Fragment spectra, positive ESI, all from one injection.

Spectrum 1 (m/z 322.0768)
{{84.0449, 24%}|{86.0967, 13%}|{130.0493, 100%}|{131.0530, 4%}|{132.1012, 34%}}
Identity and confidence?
C11H16NO10+; most likely C11H15NO10 as [M+H]+. No structure assigned. Likely class: Carboxylic acids and derivatives. Retention time: 0.5 min.
Candidates for C11H15NO10 [M+H]+, with the chance of each: 35% O=C(O)CCC(NC(=O)CC(O)(CC(=O)O)C(=O)O)C(=O)O; 11% O=C(O)CCC(NC(=O)C(O)(CC(=O)O)CC(=O)O)C(=O)O; 9% NC(CCC(=O)OC(=O)CC(O)(CC(=O)O)C(=O)O)C(=O)O; 8% NC(CCC(=O)OC(CC(=O)O)(CC(=O)O)C(=O)O)C(=O)O; 7% NC(CCC(=O)OC(C(=O)O)C(CC(=O)O)C(=O)O)C(=O)O; 30% none of these
Peaks: 130.0493 C5H8NO3+; 86.0967 C5H12N+; 84.0449 C4H6NO+

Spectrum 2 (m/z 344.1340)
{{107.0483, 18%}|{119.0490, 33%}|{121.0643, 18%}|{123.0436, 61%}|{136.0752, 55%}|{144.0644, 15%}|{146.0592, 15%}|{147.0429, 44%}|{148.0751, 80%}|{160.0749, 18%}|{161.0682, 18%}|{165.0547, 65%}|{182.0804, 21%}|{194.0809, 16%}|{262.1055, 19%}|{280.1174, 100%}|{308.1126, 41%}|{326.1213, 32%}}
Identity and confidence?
Ion formula C15H22NO8+; adduct and structure open. Likely class: Carboxylic acids and derivatives. Retention time: 0.6 min.
Peaks: 326.1213 C15H20NO7+; 308.1126 C15H18NO6+; 280.1174 C14H18NO5+; 262.1055 C14H16NO4+; 194.0809 C10H12NO3+; 182.0804 C9H12NO3+; 165.0547 C9H9O3+; 160.0749 C10H10NO+; 148.0751 C9H10NO+; 147.0429 C9H7O2+; 146.0592 C9H8NO+; 144.0644 C6H10NO3+; 136.0752 C8H10NO+; 123.0436 C7H7O2+; 121.0643 C8H9O+; 119.0490 C8H7O+; 107.0483 C7H7O+

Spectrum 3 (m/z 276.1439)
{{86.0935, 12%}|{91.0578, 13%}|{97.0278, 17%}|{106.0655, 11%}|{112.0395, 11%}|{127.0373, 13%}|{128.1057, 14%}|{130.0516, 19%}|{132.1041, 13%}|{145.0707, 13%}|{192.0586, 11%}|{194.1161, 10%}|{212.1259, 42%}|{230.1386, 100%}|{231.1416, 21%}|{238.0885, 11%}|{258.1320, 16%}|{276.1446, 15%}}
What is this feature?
Ion formula C12H22NO6+; adduct and structure open. Retention time: 0.7 min.
Peaks: 276.1446 C12H22NO6+ (precursor); 258.1320 C12H20NO5+; 230.1386 C11H20NO4+; 194.1161 C11H16NO2+; 128.1057 C7H14NO+; 112.0395 C5H6NO2+; 106.0655 C7H8N+; 97.0278 C5H5O2+

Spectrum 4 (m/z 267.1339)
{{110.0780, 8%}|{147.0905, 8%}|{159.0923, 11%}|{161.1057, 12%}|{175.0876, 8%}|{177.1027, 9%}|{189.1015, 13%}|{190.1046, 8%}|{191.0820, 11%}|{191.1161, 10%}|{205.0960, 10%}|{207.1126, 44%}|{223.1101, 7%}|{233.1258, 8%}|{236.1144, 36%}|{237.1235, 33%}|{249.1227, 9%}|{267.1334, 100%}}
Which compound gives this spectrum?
C13H19N2O4+; most likely C13H18N2O4 as [M+H]+. No structure assigned. Retention time: 0.8 min.
Peaks: 267.1334 C13H19N2O4+ (precursor); 249.1227 C13H17N2O3+; 237.1235 C12H17N2O3+; 236.1144 C12H16N2O3+•; 207.1126 C11H15N2O2+; 205.0960 C11H13N2O2+; 191.1161 C11H15N2O+; 191.0820 C10H11N2O2+; 189.1015 C11H13N2O+; 177.1027 C10H13N2O+; 175.0876 C10H11N2O+; 159.0923 C10H11N2+; 147.0905 C9H11N2+

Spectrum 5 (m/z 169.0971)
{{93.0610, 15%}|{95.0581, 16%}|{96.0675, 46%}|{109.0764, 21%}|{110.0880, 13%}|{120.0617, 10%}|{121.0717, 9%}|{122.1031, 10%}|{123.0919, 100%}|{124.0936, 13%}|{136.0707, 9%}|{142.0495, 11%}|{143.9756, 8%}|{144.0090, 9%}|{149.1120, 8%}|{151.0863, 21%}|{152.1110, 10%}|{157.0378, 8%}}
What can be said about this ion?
C8H13N2O2+; most likely C8H12N2O2 as [M+H]+. No structure assigned. Retention time: 0.9 min.
Peaks: 151.0863 C8H11N2O+; 123.0919 C7H11N2+; 109.0764 C6H9N2+

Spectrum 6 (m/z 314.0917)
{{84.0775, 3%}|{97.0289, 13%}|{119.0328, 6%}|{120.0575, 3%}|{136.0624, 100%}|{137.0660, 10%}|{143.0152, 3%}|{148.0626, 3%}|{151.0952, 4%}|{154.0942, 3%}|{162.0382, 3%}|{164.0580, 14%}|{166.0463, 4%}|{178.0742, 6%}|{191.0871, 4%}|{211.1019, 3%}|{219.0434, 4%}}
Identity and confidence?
Formula C11H15N5O4S, ion [M+H]+. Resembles 5'-Deoxy-5'-(methylsulfinyl)adenosine (CS(=O)CC1OC(n2cnc3c(N)ncnc32)C(O)C1O) but not peak for peak; possibly an isomer. Retention time: 1.3 min.
Peaks: 164.0580 C8H8N2O2+•; 143.0152 C6H7O2S+; 136.0624 C5H6N5+; 119.0328 C4H7O4+; 97.0289 C5H5O2+

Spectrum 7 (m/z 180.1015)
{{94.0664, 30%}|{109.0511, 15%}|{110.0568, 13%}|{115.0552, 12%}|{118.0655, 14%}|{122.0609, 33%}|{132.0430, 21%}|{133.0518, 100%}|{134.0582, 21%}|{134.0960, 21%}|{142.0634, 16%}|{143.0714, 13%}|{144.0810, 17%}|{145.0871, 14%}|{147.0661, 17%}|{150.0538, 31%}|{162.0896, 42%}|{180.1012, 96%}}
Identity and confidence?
C10H14NO2+; most likely C10H13NO2 as [M+H]+. No structure assigned. Retention time: 1.3 min.
Peaks: 180.1012 C10H14NO2+ (precursor); 150.0538 C8H8NO2+; 144.0810 C10H10N+; 134.0960 C9H12N+; 133.0518 C8H7NO+•; 132.0430 C8H6NO+; 122.0609 C7H8NO+; 118.0655 C8H8N+; 115.0552 C9H7+; 109.0511 C6H7NO+•

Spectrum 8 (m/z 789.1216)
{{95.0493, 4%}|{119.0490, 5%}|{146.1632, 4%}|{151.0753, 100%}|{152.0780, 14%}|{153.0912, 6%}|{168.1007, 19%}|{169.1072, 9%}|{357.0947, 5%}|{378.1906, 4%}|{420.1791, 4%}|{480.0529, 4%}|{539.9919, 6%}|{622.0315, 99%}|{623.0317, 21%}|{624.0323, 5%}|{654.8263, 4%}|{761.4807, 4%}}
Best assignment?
Unassigned. Retention time: 1.3 min.

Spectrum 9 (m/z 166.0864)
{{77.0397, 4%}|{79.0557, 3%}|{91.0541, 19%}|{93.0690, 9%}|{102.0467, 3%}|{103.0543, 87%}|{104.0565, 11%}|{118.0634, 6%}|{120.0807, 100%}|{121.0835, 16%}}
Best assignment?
Ion formula C9H12NO2+; adduct and structure open. Retention time: 1.3 min.
Peaks: 120.0807 C8H10N+; 103.0543 C8H7+; 93.0690 C7H9+; 91.0541 C7H7+

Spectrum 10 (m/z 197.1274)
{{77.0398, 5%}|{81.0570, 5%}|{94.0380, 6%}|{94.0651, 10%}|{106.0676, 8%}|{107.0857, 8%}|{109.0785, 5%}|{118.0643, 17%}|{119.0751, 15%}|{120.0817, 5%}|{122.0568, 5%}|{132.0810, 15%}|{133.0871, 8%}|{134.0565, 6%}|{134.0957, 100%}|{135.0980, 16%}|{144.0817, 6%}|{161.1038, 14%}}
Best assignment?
Ion formula C10H17N2O2+; adduct and structure open. Retention time: 3.2 min.
Peaks: 144.0817 C10H10N+; 134.0957 C9H12N+; 132.0810 C9H10N+; 120.0817 C8H10N+; 118.0643 C8H8N+; 107.0857 C8H11+; 94.0651 C6H8N+

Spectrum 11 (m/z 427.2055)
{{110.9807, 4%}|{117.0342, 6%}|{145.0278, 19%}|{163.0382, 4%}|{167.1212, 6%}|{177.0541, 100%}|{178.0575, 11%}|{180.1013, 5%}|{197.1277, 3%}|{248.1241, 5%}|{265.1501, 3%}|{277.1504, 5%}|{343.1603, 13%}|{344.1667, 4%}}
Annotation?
C20H31N2O8+; most likely C20H30N2O8 as [M+H]+. No structure assigned. Retention time: 4.4 min.
Candidates for C20H30N2O8 [M+H]+, with the chance of each: 21% COc1cc(C=CC(=O)NCCCCNCC(=O)C(O)C(O)C(O)CO)ccc1O (in silico); 79% none of these
Peaks: 343.1603 C16H25NO7+•; 180.1013 C10H14NO2+; 177.0541 C10H9O3+; 163.0382 C9H7O3+; 145.0278 C9H5O2+; 117.0342 C8H5O+

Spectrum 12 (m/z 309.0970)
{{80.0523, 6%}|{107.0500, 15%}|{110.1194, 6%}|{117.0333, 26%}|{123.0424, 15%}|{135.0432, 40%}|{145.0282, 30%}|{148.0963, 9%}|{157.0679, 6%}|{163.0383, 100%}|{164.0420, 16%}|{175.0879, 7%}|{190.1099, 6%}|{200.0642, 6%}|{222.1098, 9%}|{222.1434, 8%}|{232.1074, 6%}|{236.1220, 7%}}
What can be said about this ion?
Ion formula C15H17O7+; adduct and structure open. Retention time: 4.6 min.
Candidates for C15H16O7 [M+H]+, with the chance of each: 14% O=C(C=Cc1ccc(O)c(O)c1)OC1CC(O)=CC(O)C1O; 86% none of these
Peaks: 163.0383 C9H7O3+; 145.0282 C9H5O2+; 135.0432 C8H7O2+; 117.0333 C8H5O+; 107.0500 C7H7O+

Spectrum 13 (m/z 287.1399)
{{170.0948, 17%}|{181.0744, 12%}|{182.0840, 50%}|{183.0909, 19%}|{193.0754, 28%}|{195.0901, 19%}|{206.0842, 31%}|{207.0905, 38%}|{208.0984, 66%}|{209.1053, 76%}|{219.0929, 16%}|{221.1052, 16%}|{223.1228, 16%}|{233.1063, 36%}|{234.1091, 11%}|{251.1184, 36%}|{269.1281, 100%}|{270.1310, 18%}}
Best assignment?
C16H19N2O3+; most likely C16H18N2O3 as [M+H]+. No structure assigned. Retention time: 4.6 min.
Candidates for C16H18N2O3 [M+H]+, with the chance of each: 7% 5-(9H-pyrido[3,4-b]indol-1-yl)pentane-1,2,5-triol, OCC(O)CCC(O)c1nccc2c1[nH]c1ccccc12 (in silico); 5% CC(C(O)CO)C(O)c1nccc2c1[nH]c1ccccc12 (in silico); 3% OCC(O)C(O)CCc1nccc2c1[nH]c1ccccc12 (in silico); 85% none of these
Peaks: 269.1281 C16H17N2O2+; 251.1184 C16H15N2O+; 233.1063 C16H13N2+; 223.1228 C15H15N2+; 221.1052 C12H15NO3+•; 219.0929 C15H11N2+; 209.1053 C11H15NO3+•; 208.0984 C14H12N2+•; 207.0905 C14H11N2+; 206.0842 C14H10N2+•; 195.0901 C13H11N2+; 193.0754 C13H9N2+; 183.0909 C12H11N2+; 182.0840 C12H10N2+•; 181.0744 C12H9N2+

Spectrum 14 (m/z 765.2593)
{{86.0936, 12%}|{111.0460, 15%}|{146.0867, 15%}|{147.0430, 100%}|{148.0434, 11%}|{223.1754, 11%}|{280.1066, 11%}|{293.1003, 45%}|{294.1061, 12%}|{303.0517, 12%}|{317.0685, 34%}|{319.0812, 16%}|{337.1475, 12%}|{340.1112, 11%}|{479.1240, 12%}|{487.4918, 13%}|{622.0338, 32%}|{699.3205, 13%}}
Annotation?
No confident match or formula. Retention time: 4.9 min.

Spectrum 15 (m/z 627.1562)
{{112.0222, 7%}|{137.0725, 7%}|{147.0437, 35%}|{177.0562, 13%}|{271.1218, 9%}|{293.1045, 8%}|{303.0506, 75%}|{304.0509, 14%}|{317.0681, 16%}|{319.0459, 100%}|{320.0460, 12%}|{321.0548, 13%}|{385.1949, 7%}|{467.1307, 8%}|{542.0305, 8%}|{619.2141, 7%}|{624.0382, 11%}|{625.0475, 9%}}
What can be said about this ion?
Ion formula C27H31O17+; adduct and structure open. Retention time: 5.0 min.
Peaks: 467.1307 C25H23O9+; 319.0459 C15H11O8+; 303.0506 C15H11O7+; 147.0437 C9H7O2+

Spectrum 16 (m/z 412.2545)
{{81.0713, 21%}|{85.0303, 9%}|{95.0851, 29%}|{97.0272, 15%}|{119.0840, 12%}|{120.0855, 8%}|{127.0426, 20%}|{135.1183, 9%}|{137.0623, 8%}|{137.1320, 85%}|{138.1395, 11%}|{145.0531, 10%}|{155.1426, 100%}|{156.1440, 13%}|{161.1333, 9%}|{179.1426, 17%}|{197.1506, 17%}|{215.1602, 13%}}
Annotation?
C18H38NO9+; most likely C18H34O9 as [M+NH4]+. No structure assigned. Retention time: 5.4 min.
Candidates for C18H34O9 [M+NH4]+, with the chance of each: 13% CC(CCCCCCCC(O)CC(=O)O)OC1OC(CO)C(O)C(O)C1O (in silico); 5% CC(O)CCCCCCCC(CC(=O)O)OC1OC(CO)C(O)C(O)C1O (in silico); 82% none of these
Peaks: 179.1426 C12H19O+; 161.1333 C12H17+; 155.1426 C10H19O+; 137.1320 C10H17+; 97.0272 C5H5O2+; 95.0851 C7H11+

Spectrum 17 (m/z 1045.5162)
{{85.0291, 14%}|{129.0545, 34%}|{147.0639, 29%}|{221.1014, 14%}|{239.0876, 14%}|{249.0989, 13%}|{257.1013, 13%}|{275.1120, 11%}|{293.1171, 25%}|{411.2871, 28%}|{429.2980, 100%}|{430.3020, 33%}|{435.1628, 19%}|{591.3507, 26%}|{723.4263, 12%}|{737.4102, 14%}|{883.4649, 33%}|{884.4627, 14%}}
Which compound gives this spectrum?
Ion formula C51H81O22+; adduct and structure open. Likely class: Steroids and steroid derivatives. Retention time: 5.6 min.
Peaks: 884.4627 C41H72O20+•; 883.4649 C45H71O17+; 723.4263 C39H63O12+; 591.3507 C33H51O9+; 435.1628 C22H27O9+; 429.2980 C27H41O4+; 411.2871 C27H39O3+; 293.1171 C19H17O3+; 275.1120 C12H19O7+; 257.1013 C12H17O6+; 221.1014 C9H17O6+; 147.0639 C6H11O4+; 129.0545 C6H9O3+; 85.0291 C4H5O2+

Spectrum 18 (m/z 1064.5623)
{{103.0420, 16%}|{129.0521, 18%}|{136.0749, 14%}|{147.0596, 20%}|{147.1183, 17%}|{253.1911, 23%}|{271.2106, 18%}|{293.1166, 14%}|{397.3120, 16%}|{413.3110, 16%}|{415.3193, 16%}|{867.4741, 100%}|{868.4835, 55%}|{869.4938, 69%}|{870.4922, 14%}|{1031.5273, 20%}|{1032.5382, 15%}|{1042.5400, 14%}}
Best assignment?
Ion formula C51H86NO22+; adduct and structure open. Retention time: 6.0 min.
Peaks: 1032.5382 C50H82NO21+; 1031.5273 C50H81NO21+•; 415.3193 C27H43O3+; 397.3120 C27H41O2+; 293.1166 C19H17O3+

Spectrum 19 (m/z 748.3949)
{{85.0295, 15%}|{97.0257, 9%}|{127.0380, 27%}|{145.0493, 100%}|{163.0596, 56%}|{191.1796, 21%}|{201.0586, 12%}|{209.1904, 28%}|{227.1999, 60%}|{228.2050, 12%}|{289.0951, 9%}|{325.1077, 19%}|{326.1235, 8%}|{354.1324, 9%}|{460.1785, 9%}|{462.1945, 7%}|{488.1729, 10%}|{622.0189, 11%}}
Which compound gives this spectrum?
C32H62NO18+; most likely C32H58O18 as [M+NH4]+. No structure assigned. Retention time: 6.0 min.
Peaks: 354.1324 C20H20NO5+; 326.1235 C15H20NO7+; 325.1077 C19H17O5+; 227.1999 C14H27O2+; 209.1904 C14H25O+; 191.1796 C14H23+; 163.0596 C6H11O5+; 145.0493 C6H9O4+; 127.0380 C6H7O3+; 85.0295 C4H5O2+

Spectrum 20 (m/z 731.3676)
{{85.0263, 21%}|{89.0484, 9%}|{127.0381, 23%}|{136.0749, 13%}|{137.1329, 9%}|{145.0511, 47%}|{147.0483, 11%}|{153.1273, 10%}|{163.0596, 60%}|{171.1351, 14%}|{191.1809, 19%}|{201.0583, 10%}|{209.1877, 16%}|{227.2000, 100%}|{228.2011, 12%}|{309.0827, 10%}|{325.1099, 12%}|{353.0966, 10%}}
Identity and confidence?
Ion formula C32H59O18+; adduct and structure open. Another ion of the same compound would help confirm this. Retention time: 6.0 min.
Peaks: 309.0827 C11H17O10+; 227.2000 C14H27O2+; 163.0596 C6H11O5+; 153.1273 C10H17O+; 137.1329 C10H17+; 127.0381 C6H7O3+

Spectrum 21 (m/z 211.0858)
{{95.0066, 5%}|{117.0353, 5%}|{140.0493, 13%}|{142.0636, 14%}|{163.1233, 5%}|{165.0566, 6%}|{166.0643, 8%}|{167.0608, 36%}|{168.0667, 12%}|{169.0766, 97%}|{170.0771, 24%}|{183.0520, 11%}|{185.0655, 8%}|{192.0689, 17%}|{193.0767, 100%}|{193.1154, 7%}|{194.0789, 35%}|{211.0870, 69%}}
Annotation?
Best structure, with high confidence: 1-acetyl beta carboline, CC(=O)c1nccc2c1[nH]c1ccccc12 (C13H10N2O, [M+H]+). Retention time: 6.9 min.
Candidates for C13H10N2O [M+H]+, with the chance of each: 90% 1-acetyl beta carboline, CC(=O)c1nccc2c1[nH]c1ccccc12; 10% none of these
Peaks: 211.0870 C13H11N2O+ (precursor); 193.0767 C13H9N2+; 192.0689 C13H8N2+•; 169.0766 C11H9N2+; 167.0608 C11H7N2+; 166.0643 C12H8N+; 140.0493 C10H6N+

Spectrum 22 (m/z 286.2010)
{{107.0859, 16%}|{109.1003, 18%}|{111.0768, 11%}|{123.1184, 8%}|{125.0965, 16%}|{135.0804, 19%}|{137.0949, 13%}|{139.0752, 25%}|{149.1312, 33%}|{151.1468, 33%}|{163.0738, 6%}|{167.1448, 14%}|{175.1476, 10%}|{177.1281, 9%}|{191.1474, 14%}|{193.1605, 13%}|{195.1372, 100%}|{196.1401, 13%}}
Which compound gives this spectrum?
C15H28NO4+; most likely C15H24O4 as [M+NH4]+. No structure assigned. Retention time: 8.2 min.
Peaks: 195.1372 C12H19O2+; 177.1281 C12H17O+; 175.1476 C13H19+; 151.1468 C11H19+; 149.1312 C11H17+; 139.0752 C8H11O2+; 137.0949 C9H13O+; 135.0804 C9H11O+; 125.0965 C8H13O+; 109.1003 C8H13+; 107.0859 C8H11+

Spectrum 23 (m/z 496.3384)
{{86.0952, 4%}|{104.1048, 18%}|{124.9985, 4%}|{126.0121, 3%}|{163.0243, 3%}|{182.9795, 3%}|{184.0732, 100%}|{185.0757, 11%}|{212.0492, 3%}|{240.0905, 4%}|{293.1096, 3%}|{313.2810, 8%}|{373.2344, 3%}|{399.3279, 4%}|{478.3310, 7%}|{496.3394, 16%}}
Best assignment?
Level 3: C24H51NO7P | [M]+ | LPC 16:0 or isomer. Branching and the place of the chain on the backbone are not determined. Retention time: 8.8 min.
Peaks: 496.3394 C24H51NO7P+ (precursor); 478.3310 C24H49NO6P+; 184.0732 C5H15NO4P+; 124.9985 C2H6O4P+; 86.0952 C5H12N+

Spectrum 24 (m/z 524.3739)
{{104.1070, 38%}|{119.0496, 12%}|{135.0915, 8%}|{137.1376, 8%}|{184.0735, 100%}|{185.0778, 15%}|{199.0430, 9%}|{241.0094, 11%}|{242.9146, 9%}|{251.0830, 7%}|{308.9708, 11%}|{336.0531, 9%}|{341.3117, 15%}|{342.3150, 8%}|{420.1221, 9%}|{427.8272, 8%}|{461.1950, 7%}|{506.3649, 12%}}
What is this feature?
LPC 18:0, C26H54NO7P, [M+H]+; lysophosphatidylcholine by its class-specific fragments. The spectrum gives chain length, not branching or attachment site. Retention time: 9.5 min.
Peaks: 342.3150 C24H40N+; 251.0830 C13H16O3P+; 184.0735 C5H15NO4P+; 119.0496 C8H7O+; 104.1070 C5H14NO+

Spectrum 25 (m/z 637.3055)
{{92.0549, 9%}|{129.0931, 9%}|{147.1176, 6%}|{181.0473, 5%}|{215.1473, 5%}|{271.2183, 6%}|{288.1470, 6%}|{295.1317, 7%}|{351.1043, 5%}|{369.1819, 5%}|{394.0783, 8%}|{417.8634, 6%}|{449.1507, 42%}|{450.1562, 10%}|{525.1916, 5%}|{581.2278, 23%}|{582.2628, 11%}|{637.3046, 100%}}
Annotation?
Unassigned. Retention time: 11.7 min.

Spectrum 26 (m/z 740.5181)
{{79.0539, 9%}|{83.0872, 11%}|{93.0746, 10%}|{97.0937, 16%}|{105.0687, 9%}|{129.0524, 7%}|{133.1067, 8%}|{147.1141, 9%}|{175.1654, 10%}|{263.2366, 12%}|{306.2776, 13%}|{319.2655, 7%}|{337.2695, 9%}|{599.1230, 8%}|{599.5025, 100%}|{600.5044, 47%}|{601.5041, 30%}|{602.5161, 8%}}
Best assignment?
[M+H]+ of PE 36:4, C41H74NO8P (rule-based lipid annotation). Retention time: 13.3 min.
Peaks: 602.5161 C38H68NO4+; 599.5025 C39H67O4+; 306.2776 C20H36NO+; 263.2366 C18H31O+; 105.0687 C8H9+; 79.0539 C6H7+

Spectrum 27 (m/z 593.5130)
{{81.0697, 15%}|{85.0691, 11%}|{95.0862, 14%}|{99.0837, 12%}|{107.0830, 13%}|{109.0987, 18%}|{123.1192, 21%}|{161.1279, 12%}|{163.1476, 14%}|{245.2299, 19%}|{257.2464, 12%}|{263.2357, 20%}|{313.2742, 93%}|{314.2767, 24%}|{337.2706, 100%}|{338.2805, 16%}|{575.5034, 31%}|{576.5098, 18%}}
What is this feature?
C37H69O5+; most likely C37H68O5 as [M+H]+. No structure assigned. Likely class: Glycerolipids. Retention time: 13.4 min.
Peaks: 576.5098 C37H68O4+•; 575.5034 C37H67O4+; 337.2706 C21H37O3+; 313.2742 C19H37O3+; 263.2357 C18H31O+; 257.2464 C16H33O2+; 163.1476 C12H19+; 95.0862 C7H11+; 81.0697 C6H9+

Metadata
Organism or sample type: Solanum tuberosum
MS platform: maXis Impact
Sample metadata: strain: All Blue; flesh color: Purple; method: C18 reversed-phase, positive polarity, maXis Impact; material: potato tuber; treatment: Fries
Study: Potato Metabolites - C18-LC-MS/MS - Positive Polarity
Tags: Potato metabolites
MassIVE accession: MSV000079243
